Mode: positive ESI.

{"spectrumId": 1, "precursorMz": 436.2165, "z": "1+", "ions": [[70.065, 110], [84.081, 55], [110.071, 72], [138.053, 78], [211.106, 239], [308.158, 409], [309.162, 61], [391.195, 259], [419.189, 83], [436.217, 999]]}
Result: Ion C18H31N5NaO6+, likely [M+Na]+ of C18H31N5O6; structure open. Likely class: Polypeptides. Retention 66 s.
Peak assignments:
- 70.065 C4H8N+
- 84.081 C5H10N+
- 110.071 C5H8N3+
- 138.053 C5H9NNaO2+
- 211.106 C8H16N2NaO3+
- 308.158 C13H23N3NaO4+
- 391.195 C17H28N4NaO5+
- 436.217 precursor

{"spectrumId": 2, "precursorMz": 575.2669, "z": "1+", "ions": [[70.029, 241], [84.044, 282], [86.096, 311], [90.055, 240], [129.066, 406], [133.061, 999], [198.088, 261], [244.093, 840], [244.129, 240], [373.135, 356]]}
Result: Ion C23H39N6O11+, likely [M+H]+ of C23H38N6O11; structure open. Retention 68 s.
Peak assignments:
- 70.029 C3H4NO+
- 84.044 C4H6NO+
- 86.096 C5H12N+
- 90.055 C3H8NO2+
- 129.066 C5H9N2O2+
- 133.061 C4H9N2O3+
- 198.088 C8H12N3O3+
- 244.093 C9H14N3O5+
- 244.129 C10H18N3O4+
- 373.135 C14H21N4O8+

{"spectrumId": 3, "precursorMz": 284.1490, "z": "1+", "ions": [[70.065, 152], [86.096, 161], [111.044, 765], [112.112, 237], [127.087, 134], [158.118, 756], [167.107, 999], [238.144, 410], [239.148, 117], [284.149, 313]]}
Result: Best ion formula, uncertain: C14H22NO5+. Retention 69 s.
Peak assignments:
- 70.065 C4H8N+
- 86.096 C5H12N+
- 111.044 C6H7O2+
- 112.112 C7H14N+
- 158.118 C8H16NO2+
- 167.107 C10H15O2+
- 238.144 C13H20NO3+
- 284.149 precursor

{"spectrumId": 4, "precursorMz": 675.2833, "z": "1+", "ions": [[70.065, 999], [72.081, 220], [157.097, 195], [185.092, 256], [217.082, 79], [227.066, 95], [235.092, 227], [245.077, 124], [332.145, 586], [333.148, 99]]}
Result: Ion formula C27H43N6O14+; adduct and structure open. Retention 70 s.
Peak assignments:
- 70.065 C4H8N+
- 72.081 C4H10N+
- 157.097 C7H13N2O2+
- 185.092 C8H13N2O3+
- 217.082 C8H13N2O5+
- 227.066 C9H11N2O5+
- 235.092 C8H15N2O6+
- 245.077 C9H13N2O6+
- 332.145 C13H22N3O7+

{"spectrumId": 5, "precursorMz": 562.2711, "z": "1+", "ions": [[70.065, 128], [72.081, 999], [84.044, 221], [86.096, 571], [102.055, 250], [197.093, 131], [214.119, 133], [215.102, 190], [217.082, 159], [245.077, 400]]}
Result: Ion C23H40N5O11+, likely [M+H]+ of C23H39N5O11; structure open. Retention 70 s.
Chance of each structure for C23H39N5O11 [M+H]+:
- CC(C)CC(NC(=O)C(CCC(=O)O)NC(=O)C(CC(=O)O)NC(=O)C(N)C(C)C)C(=O)NC(CO)C(=O)O (in silico): 8%
- CCC(C)C(NC(=O)C(CCC(=O)O)NC(=O)C(CC(=O)O)NC(=O)C(N)C(C)C)C(=O)NC(CO)C(=O)O (in silico): 4%
- none of these: 88%
Peak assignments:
- 70.065 C4H8N+
- 72.081 C4H10N+
- 84.044 C4H6NO+
- 86.096 C5H12N+
- 102.055 C4H8NO2+
- 197.093 C9H13N2O3+
- 214.119 C9H16N3O3+
- 215.102 C9H15N2O4+
- 217.082 C8H13N2O5+
- 245.077 C9H13N2O6+

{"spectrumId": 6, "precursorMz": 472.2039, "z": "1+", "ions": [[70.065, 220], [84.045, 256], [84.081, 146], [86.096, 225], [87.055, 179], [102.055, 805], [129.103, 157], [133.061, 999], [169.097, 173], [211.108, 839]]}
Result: Ion C19H30N5O9+, likely [M+H]+ of C19H29N5O9; structure open. Retention 72 s.
Peak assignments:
- 70.065 C4H8N+
- 84.045 C4H6NO+
- 84.081 C5H10N+
- 86.096 C5H12N+
- 87.055 C3H7N2O+
- 102.055 C4H8NO2+
- 129.103 C6H13N2O+
- 133.061 C4H9N2O3+
- 169.097 C8H13N2O2+
- 211.108 C10H15N2O3+

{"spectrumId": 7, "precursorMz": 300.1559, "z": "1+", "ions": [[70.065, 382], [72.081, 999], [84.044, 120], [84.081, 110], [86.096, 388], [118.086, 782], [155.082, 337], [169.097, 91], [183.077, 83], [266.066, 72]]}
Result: Ion formula C13H22N3O5+; adduct and structure open. Possibly formed in the source. Retention 72 s.
Peak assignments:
- 70.065 C4H8N+
- 72.081 C4H10N+
- 84.044 C4H6NO+
- 84.081 C5H10N+
- 86.096 C5H12N+
- 118.086 C5H12NO2+
- 155.082 C7H11N2O2+
- 169.097 C8H13N2O2+
- 183.077 C8H11N2O3+

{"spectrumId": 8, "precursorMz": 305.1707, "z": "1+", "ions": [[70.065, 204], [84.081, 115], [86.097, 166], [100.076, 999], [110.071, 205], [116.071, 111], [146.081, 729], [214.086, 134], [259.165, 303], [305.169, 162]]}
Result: Ion C13H25N2O6+, likely [M+H]+ of C13H24N2O6; structure open. Likely class: Carboxylic acids and derivatives. Retention 74 s.
Chance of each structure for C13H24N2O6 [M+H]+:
- CCC(C)C(NC(=O)C(NC(C)C(=O)O)C(C)O)C(=O)O (in silico): 5%
- CCC(C)C(NC(=O)C(C)NC(C(=O)O)C(C)O)C(=O)O (in silico): 5%
- none of these: 90%
Peak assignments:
- 70.065 C4H8N+
- 84.081 C5H10N+
- 86.097 C5H12N+
- 100.076 C5H10NO+
- 116.071 C5H10NO2+
- 146.081 C6H12NO3+
- 259.165 C12H23N2O4+
- 305.169 precursor

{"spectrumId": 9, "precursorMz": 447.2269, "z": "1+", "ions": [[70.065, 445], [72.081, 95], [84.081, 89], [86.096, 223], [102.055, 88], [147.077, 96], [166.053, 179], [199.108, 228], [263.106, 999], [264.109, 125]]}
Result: Ion C19H35N4O6S+, likely [M+H]+ of C19H34N4O6S; structure open. Likely class: Polypeptides. Retention 76 s.
Peak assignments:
- 70.065 C4H8N+
- 72.081 C4H10N+
- 84.081 C5H10N+
- 86.096 C5H12N+
- 102.055 C4H8NO2+
- 147.077 C5H11N2O3+
- 166.053 C5H12NO3S+
- 199.108 C9H15N2O3+
- 263.106 C10H19N2O4S+

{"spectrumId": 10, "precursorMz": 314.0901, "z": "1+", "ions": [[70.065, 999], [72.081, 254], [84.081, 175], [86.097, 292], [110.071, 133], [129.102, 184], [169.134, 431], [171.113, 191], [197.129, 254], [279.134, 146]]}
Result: Ion formula C14H17KN3O3+; adduct and structure open. Likely class: Carboxylic acids and derivatives. Another ion of the same compound would help confirm this. Retention 77 s.
Peak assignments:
- 70.065 C4H8N+
- 72.081 C4H10N+
- 84.081 C5H10N+
- 86.097 C5H12N+
- 110.071 C5H8N3+
- 129.102 C6H13N2O+
- 171.113 C8H15N2O2+

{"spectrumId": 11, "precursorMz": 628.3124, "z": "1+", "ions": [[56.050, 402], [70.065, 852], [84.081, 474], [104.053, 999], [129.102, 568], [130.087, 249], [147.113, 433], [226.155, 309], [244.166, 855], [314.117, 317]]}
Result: Ion formula C27H46N7O8S+; adduct and structure open. Likely class: Polypeptides. Retention 80 s.
Peak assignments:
- 56.050 C3H6N+
- 70.065 C4H8N+
- 84.081 C5H10N+
- 104.053 C4H10NS+
- 129.102 C6H13N2O+
- 130.087 C6H12NO2+
- 147.113 C6H15N2O2+
- 226.155 C11H20N3O2+
- 244.166 C11H22N3O3+

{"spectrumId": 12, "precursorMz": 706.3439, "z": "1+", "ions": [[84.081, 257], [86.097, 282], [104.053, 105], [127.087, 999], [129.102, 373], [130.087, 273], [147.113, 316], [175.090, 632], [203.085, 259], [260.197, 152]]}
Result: Ion C29H52N7O11S+, likely [M+H]+ of C29H51N7O11S; structure open. Likely class: Polypeptides. Retention 80 s.
Peak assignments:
- 84.081 C5H10N+
- 86.097 C5H12N+
- 104.053 C4H10NS+
- 127.087 C6H11N2O+
- 129.102 C6H13N2O+
- 130.087 C6H12NO2+
- 147.113 C6H15N2O2+
- 175.090 C7H15N2OS+
- 260.197 C12H26N3O3+

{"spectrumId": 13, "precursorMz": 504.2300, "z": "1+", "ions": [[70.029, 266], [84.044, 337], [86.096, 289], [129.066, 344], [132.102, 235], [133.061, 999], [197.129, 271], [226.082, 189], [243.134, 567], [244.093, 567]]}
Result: Ion C20H34N5O10+, likely [M+H]+ of C20H33N5O10; structure open. Retention 81 s.
Peak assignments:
- 70.029 C3H4NO+
- 84.044 C4H6NO+
- 86.096 C5H12N+
- 129.066 C5H9N2O2+
- 132.102 C6H14NO2+
- 133.061 C4H9N2O3+
- 197.129 C10H17N2O2+
- 226.082 C9H12N3O4+
- 243.134 C11H19N2O4+
- 244.093 C9H14N3O5+

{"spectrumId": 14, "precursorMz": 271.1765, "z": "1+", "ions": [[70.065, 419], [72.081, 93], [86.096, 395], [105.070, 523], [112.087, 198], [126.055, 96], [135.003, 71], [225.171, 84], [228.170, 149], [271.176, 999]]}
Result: Ion C12H23N4O3+, likely [M+H]+ of C12H22N4O3; structure open. Retention 83 s.
Peak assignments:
- 70.065 C4H8N+
- 72.081 C4H10N+
- 86.096 C5H12N+
- 105.070 C8H9+
- 112.087 C5H10N3+
- 126.055 C6H8NO2+
- 225.171 C11H21N4O+
- 228.170 C11H22N3O2+
- 271.176 precursor

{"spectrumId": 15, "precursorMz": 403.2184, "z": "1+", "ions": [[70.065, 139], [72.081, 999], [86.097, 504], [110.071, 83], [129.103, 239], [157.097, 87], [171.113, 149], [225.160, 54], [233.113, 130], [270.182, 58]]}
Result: Ion C17H31N4O7+, likely [M+H]+ of C17H30N4O7; structure open. Retention 86 s.
Chance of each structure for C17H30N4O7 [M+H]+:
- CC(C)CC(NC(=O)CN)C(=O)NC(C(=O)NC(CC(=O)O)C(=O)O)C(C)C (in silico): 7%
- CCC(C)C(NC(=O)CN)C(=O)NC(C(=O)NC(CC(=O)O)C(=O)O)C(C)C (in silico): 4%
- none of these: 89%
Peak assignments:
- 70.065 C4H8N+
- 72.081 C4H10N+
- 86.097 C5H12N+
- 110.071 C5H8N3+
- 129.103 C6H13N2O+
- 157.097 C7H13N2O2+
- 171.113 C8H15N2O2+
- 225.160 C12H21N2O2+
- 233.113 C9H17N2O5+
- 270.182 C13H24N3O3+

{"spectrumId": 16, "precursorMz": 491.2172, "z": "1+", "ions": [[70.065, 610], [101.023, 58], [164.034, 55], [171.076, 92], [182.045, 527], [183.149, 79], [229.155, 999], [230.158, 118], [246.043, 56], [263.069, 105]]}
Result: Ion formula C20H35N4O8S+; adduct and structure open. Likely class: Polypeptides. Retention 86 s.
Peak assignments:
- 70.065 C4H8N+
- 101.023 C4H5O3+
- 164.034 C8H6NO3+
- 171.076 C7H11N2O3+
- 182.045 C8H8NO4+
- 183.149 C10H19N2O+
- 229.155 C11H21N2O3+
- 246.043 C9H12NO5S+
- 263.069 C9H15N2O5S+

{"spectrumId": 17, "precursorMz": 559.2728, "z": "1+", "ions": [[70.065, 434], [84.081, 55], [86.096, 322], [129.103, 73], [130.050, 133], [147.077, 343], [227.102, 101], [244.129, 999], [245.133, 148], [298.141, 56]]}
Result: Ion C23H39N6O10+, likely [M+H]+ of C23H38N6O10; structure open. Likely class: Polypeptides. Retention 87 s.
Peak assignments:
- 70.065 C4H8N+
- 84.081 C5H10N+
- 86.096 C5H12N+
- 129.103 C6H13N2O+
- 130.050 C5H8NO3+
- 147.077 C5H11N2O3+
- 227.102 C10H15N2O4+
- 244.129 C10H18N3O4+
- 298.141 C13H20N3O5+

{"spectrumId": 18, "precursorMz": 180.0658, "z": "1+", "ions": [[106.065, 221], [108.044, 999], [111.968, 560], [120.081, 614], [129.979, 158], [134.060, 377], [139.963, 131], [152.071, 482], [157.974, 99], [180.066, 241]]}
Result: Ion formula C9H10NO3+; adduct and structure open. Retention 88 s.
Chance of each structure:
- 2-[2-formyl-5-(hydroxymethyl)pyrrol-1-yl]propanoic acid, CC(C(=O)O)n1c(C=O)ccc1CO as [M+H-H2O]+ (in silico): 12%
- CC1C(=O)OCc2ccc(C=O)n21 as [M+H]+: 8%
- none of these: 80%
Peak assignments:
- 106.065 C7H8N+
- 108.044 C6H6NO+
- 134.060 C8H8NO+
- 152.071 C8H10NO2+
- 180.066 precursor

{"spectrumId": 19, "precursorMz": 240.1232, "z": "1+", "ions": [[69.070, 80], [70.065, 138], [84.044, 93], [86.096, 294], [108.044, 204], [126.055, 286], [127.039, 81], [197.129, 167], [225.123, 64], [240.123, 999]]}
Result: Ion formula C12H18NO4+; adduct and structure open. Retention 90 s.
Peak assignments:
- 69.070 C5H9+
- 70.065 C4H8N+
- 84.044 C4H6NO+
- 86.096 C5H12N+
- 108.044 C6H6NO+
- 126.055 C6H8NO2+
- 127.039 C6H7O3+
- 240.123 precursor

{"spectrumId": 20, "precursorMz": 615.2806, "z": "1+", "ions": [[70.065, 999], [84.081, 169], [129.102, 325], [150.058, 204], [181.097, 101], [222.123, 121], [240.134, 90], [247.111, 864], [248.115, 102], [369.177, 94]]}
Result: Ion C26H43N6O9S+, likely [M+H]+ of C26H42N6O9S; structure open. Likely class: Polypeptides. Retention 92 s.
Chance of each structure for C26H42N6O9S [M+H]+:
- CSCCC(NC(=O)C1CCCN1C(=O)C(CCC(=O)O)NC(=O)C(CCCCN)NC(=O)C1CCC(=O)N1)C(=O)O (in silico): 21%
- none of these: 79%
Peak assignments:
- 70.065 C4H8N+
- 84.081 C5H10N+
- 129.102 C6H13N2O+
- 150.058 C5H12NO2S+
- 181.097 C9H13N2O2+
- 222.123 C11H16N3O2+
- 240.134 C11H18N3O3+
- 369.177 C16H25N4O6+

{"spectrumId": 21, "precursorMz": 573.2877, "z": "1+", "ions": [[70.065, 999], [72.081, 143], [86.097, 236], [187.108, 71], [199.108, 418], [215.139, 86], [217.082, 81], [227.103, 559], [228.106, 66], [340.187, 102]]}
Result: Ion C24H41N6O10+, likely [M+H]+ of C24H40N6O10; structure open. Likely class: Polypeptides. Retention 92 s.
Chance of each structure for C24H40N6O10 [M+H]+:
- CC(C)CC(NC(=O)C(CCC(=O)O)NC(=O)C1CCCN1)C(=O)NC(CC(N)=O)C(=O)NC(C(=O)O)C(C)O (in silico): 9%
- CCC(C)C(NC(=O)C(CCC(=O)O)NC(=O)C1CCCN1)C(=O)NC(CC(N)=O)C(=O)NC(C(=O)O)C(C)O (in silico): 3%
- none of these: 88%
Peak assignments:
- 70.065 C4H8N+
- 72.081 C4H10N+
- 86.097 C5H12N+
- 187.108 C8H15N2O3+
- 199.108 C9H15N2O3+
- 215.139 C10H19N2O3+
- 217.082 C8H13N2O5+
- 227.103 C10H15N2O4+
- 340.187 C16H26N3O5+

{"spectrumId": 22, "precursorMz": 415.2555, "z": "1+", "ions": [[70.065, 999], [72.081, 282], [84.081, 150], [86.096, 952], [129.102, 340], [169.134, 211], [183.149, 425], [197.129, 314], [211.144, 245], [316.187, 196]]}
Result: Ion C19H35N4O6+, likely [M+H]+ of C19H34N4O6; structure open. Likely class: Polypeptides. Retention 93 s.
Chance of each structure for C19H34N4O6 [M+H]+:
- CC(C)CC(NC(=O)C1CCCN1C(=O)C(N)C(C)C)C(=O)NC(CO)C(=O)O (in silico): 8%
- CCC(C)C(NC(=O)C1CCCN1C(=O)C(N)C(C)C)C(=O)NC(CO)C(=O)O (in silico): 6%
- none of these: 86%
Peak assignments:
- 70.065 C4H8N+
- 72.081 C4H10N+
- 84.081 C5H10N+
- 86.096 C5H12N+
- 129.102 C6H13N2O+
- 169.134 C9H17N2O+
- 183.149 C10H19N2O+
- 197.129 C10H17N2O2+
- 211.144 C11H19N2O2+
- 316.187 C14H26N3O5+

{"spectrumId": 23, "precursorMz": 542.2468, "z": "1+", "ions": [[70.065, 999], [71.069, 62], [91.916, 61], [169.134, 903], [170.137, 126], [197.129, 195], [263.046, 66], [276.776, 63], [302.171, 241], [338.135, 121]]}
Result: Ion C23H36N5O10+, likely [M+H]+ of C23H35N5O10; structure open. Retention 93 s.
Chance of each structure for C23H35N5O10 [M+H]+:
- CC(C)C(NC(=O)C1CCCN1C(=O)C(CCC(=O)O)NC(=O)C1CCC(=O)N1)C(=O)NC(CO)C(=O)O (in silico): 19%
- none of these: 81%
Peak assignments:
- 70.065 C4H8N+
- 169.134 C9H17N2O+
- 197.129 C10H17N2O2+
- 302.171 C13H24N3O5+
- 338.135 C15H20N3O6+

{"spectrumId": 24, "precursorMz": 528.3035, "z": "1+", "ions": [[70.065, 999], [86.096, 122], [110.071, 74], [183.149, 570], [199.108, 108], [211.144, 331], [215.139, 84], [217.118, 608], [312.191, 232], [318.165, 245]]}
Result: Ion C24H42N5O8+, likely [M+H]+ of C24H41N5O8; structure open. Likely class: Polypeptides. Retention 98 s.
Chance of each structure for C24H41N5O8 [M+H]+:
- CCC(C)C(NC(=O)C1CCCN1)C(=O)NC(C(=O)N1CCCC1C(=O)NC(C(=O)O)C(C)O)C(C)O (in silico): 7%
- CC(C)CC(NC(=O)C1CCCN1)C(=O)NC(C(=O)N1CCCC1C(=O)NC(C(=O)O)C(C)O)C(C)O (in silico): 3%
- none of these: 90%
Peak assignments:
- 70.065 C4H8N+
- 86.096 C5H12N+
- 110.071 C5H8N3+
- 183.149 C10H19N2O+
- 199.108 C9H15N2O3+
- 211.144 C11H19N2O2+
- 215.139 C10H19N2O3+
- 217.118 C9H17N2O4+
- 312.191 C15H26N3O4+
- 318.165 C13H24N3O6+

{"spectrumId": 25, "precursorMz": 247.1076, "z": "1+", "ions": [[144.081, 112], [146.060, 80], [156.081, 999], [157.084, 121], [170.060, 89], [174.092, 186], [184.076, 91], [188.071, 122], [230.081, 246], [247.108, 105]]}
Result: Ion formula C13H15N2O3+; adduct and structure open. Retention 101 s.
Peak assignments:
- 144.081 C10H10N+
- 146.060 C9H8NO+
- 156.081 C11H10N+
- 170.060 C11H8NO+
- 174.092 C11H12NO+
- 184.076 C12H10NO+
- 188.071 C11H10NO2+
- 230.081 C13H12NO3+
- 247.108 precursor

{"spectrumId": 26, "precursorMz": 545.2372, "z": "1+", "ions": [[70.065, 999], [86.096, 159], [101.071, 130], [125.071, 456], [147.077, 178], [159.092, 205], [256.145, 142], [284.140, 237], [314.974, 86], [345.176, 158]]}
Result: Ion C25H33N6O8+, likely [M+H]+ of C25H32N6O8; structure open. Likely class: Polypeptides. Retention 103 s.
Chance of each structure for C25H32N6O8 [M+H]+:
- NC(=O)CCC(NC(=O)C(CC(=O)O)NC(=O)C(Cc1c[nH]c2ccccc12)NC(=O)C1CCCN1)C(=O)O (in silico): 22%
- none of these: 78%
Peak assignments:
- 70.065 C4H8N+
- 86.096 C5H12N+
- 101.071 C4H9N2O+
- 125.071 C6H9N2O+
- 147.077 C5H11N2O3+
- 159.092 C10H11N2+
- 256.145 C15H18N3O+
- 284.140 C16H18N3O2+
- 345.176 C14H25N4O6+

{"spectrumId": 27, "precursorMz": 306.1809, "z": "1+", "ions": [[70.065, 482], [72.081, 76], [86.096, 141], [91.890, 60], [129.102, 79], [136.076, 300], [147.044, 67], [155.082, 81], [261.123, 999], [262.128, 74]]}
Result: Formula only (level 4): ion C16H24N3O3+; adduct uncertain. Retention 103 s.
Peak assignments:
- 70.065 C4H8N+
- 72.081 C4H10N+
- 86.096 C5H12N+
- 129.102 C6H13N2O+
- 136.076 C8H10NO+
- 147.044 C9H7O2+
- 155.082 C7H11N2O2+
- 261.123 C14H17N2O3+

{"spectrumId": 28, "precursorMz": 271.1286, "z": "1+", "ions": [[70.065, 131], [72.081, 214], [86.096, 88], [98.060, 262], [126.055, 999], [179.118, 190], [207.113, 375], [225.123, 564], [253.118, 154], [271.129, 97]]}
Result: Ion C12H19N2O5+, likely [M+H]+ of C12H18N2O5; structure open. Likely class: Carboxylic acids and derivatives. Retention 104 s.
Chance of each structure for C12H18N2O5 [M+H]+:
- CC(C)C(NC(=O)C1CCCC(C(=O)O)=N1)C(=O)O (in silico): 17%
- none of these: 83%
Peak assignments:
- 70.065 C4H8N+
- 72.081 C4H10N+
- 86.096 C5H12N+
- 98.060 C5H8NO+
- 126.055 C6H8NO2+
- 179.118 C10H15N2O+
- 207.113 C11H15N2O2+
- 225.123 C11H17N2O3+
- 253.118 C12H17N2O4+
- 271.129 precursor

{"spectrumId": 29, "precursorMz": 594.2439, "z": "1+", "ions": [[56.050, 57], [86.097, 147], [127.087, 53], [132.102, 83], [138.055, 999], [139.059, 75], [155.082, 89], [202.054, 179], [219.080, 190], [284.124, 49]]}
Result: Ion C23H40N5O11S+, likely [M+H]+ of C23H39N5O11S; structure open. Retention 104 s.
Peak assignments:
- 56.050 C3H6N+
- 86.097 C5H12N+
- 127.087 C6H11N2O+
- 132.102 C6H14NO2+
- 138.055 C7H8NO2+
- 155.082 C7H11N2O2+
- 202.054 C8H12NO3S+
- 284.124 C12H18N3O5+

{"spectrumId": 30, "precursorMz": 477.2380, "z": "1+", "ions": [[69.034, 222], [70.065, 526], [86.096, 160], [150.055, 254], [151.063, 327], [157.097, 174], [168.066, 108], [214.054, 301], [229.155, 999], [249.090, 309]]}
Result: Ion C20H37N4O7S+, likely [M+H]+ of C20H36N4O7S; structure open. Likely class: Polypeptides. Retention 112 s.
Peak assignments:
- 69.034 C4H5O+
- 70.065 C4H8N+
- 86.096 C5H12N+
- 150.055 C8H8NO2+
- 151.063 C8H9NO2+•
- 157.097 C7H13N2O2+
- 168.066 C8H10NO3+
- 214.054 C9H12NO3S+
- 229.155 C11H21N2O3+

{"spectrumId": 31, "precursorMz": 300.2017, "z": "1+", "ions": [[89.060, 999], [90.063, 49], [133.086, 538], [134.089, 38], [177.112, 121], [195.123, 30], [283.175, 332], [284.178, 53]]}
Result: Hexaethylene glycol, OCCOCCOCCOCCOCCOCCO; C12H26O7, [M+NH4]+. No standard was run. Likely class: Organooxygen compounds. Retention 112 s.
Chance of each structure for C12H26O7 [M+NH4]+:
- Hexaethylene glycol, OCCOCCOCCOCCOCCOCCO: 94%
- none of these: 6%
Peak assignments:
- 89.060 C4H9O2+
- 133.086 C6H13O3+
- 283.175 C12H27O7+

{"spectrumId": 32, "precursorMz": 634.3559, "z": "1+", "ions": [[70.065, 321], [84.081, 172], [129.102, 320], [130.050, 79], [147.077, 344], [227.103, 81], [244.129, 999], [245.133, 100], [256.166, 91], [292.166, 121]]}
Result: Ion C30H48N7O8+, likely [M+H]+ of C30H47N7O8; structure open. Likely class: Carboxylic acids and derivatives. Retention 112 s.
Chance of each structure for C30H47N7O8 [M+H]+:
- CC(C)C(NC(=O)C(CCCCN)NC(=O)C(N)Cc1ccc(O)cc1)C(=O)N1CCCC1C(=O)NC(CCC(N)=O)C(=O)O (in silico): 21%
- CC(C)C(NC(=O)C(Cc1ccc(O)cc1)NC(=O)C(N)CCCCN)C(=O)N1CCCC1C(=O)NC(CCC(N)=O)C(=O)O (in silico): 4%
- none of these: 75%
Peak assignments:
- 70.065 C4H8N+
- 84.081 C5H10N+
- 129.102 C6H13N2O+
- 130.050 C5H8NO3+
- 147.077 C5H11N2O3+
- 227.103 C10H15N2O4+
- 244.129 C10H18N3O4+
- 256.166 C12H22N3O3+
- 292.166 C15H22N3O3+

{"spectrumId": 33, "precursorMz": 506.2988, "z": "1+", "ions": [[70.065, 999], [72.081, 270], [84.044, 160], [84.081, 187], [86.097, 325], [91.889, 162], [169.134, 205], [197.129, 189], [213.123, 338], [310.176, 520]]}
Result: Ion C25H40N5O6+, likely [M+H]+ of C25H39N5O6; structure open. Likely class: Polypeptides. Retention 115 s.
Chance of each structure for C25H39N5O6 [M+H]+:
- CC(C)C(N)C(=O)N1CCCC1C(=O)N1CCCC1C(=O)N1CCCC1C(=O)N1CCCC1C(=O)O (in silico): 20%
- CC(C)C(NC(=O)C1CCCN1)C(=O)N1CCCC1C(=O)N1CCCC1C(=O)N1CCCC1C(=O)O (in silico): 3%
- none of these: 77%
Peak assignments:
- 70.065 C4H8N+
- 72.081 C4H10N+
- 84.044 C4H6NO+
- 84.081 C5H10N+
- 86.097 C5H12N+
- 169.134 C9H17N2O+
- 197.129 C10H17N2O2+
- 213.123 C10H17N2O3+
- 310.176 C15H24N3O4+

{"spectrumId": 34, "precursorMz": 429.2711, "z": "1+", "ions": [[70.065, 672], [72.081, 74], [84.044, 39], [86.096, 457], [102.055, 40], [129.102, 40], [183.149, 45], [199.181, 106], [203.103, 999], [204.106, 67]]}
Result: Ion C20H37N4O6+, likely [M+H]+ of C20H36N4O6; structure open. Likely class: Polypeptides. Retention 117 s.
Peak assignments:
- 70.065 C4H8N+
- 72.081 C4H10N+
- 86.096 C5H12N+
- 183.149 C10H19N2O+
- 199.181 C11H23N2O+
- 203.103 C8H15N2O4+

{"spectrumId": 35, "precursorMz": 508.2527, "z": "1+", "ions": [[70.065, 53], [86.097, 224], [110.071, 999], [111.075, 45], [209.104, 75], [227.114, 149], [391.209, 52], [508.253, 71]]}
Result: Ion C22H34N7O7+, likely [M+H]+ of C22H33N7O7; structure open. Likely class: Polypeptides. Retention 119 s.
Chance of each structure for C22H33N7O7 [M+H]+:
- CCC(C)C(NC(=O)CNC(=O)C1CCC(=O)N1)C(=O)NC(Cc1cnc[nH]1)C(=O)NC(C)C(=O)O (in silico): 21%
- none of these: 79%
Peak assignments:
- 70.065 C4H8N+
- 86.097 C5H12N+
- 110.071 C5H8N3+
- 209.104 C9H13N4O2+
- 227.114 C9H15N4O3+
- 391.209 C18H27N6O4+
- 508.253 precursor

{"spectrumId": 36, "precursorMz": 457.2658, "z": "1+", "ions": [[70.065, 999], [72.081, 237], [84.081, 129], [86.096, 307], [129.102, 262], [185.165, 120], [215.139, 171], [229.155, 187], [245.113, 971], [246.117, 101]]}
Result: Ion formula C21H37N4O7+; adduct and structure open. Likely class: Polypeptides. Retention 119 s.
Peak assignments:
- 70.065 C4H8N+
- 72.081 C4H10N+
- 84.081 C5H10N+
- 86.096 C5H12N+
- 129.102 C6H13N2O+
- 185.165 C10H21N2O+
- 215.139 C10H19N2O3+
- 229.155 C11H21N2O3+
- 245.113 C10H17N2O5+

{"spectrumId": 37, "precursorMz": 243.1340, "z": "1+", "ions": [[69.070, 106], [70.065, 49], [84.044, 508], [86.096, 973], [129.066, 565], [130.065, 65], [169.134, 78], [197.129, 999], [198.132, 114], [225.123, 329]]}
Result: Ion formula C11H19N2O4+; adduct and structure open. Likely class: Carboxylic acids and derivatives. Retention 121 s.
Peak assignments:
- 69.070 C5H9+
- 70.065 C4H8N+
- 84.044 C4H6NO+
- 86.096 C5H12N+
- 129.066 C5H9N2O2+
- 130.065 C9H8N+
- 169.134 C9H17N2O+
- 197.129 C10H17N2O2+
- 225.123 C11H17N2O3+

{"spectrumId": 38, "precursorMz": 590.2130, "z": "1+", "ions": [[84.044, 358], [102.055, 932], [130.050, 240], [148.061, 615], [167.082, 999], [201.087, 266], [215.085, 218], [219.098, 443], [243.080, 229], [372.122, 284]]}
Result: Ion C23H36N5O11S+, likely [M+H]+ of C23H35N5O11S; structure open. Likely class: Polypeptides. Retention 121 s.
Chance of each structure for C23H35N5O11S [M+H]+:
- CSCCC(NC(=O)C1CCC(=O)N1)C(=O)NC(CCC(=O)O)C(=O)NC(C)C(=O)NC(CCC(=O)O)C(=O)O (in silico): 23%
- none of these: 77%
Peak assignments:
- 84.044 C4H6NO+
- 102.055 C4H8NO2+
- 130.050 C5H8NO3+
- 148.061 C5H10NO4+
- 167.082 C8H11N2O2+
- 201.087 C8H13N2O4+
- 219.098 C8H15N2O5+
- 372.122 C15H22N3O6S+

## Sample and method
Source: Lactobacillus plantarum
Acquired on: Q Exactive
Preparation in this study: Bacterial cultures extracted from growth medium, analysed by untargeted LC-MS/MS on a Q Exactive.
This injection: material: bacterial culture; strain: G000203855 | Lactiplantibacillus plantarum ATCC BAA 793; time: 72 h; treatment: no bile acids (control)
Data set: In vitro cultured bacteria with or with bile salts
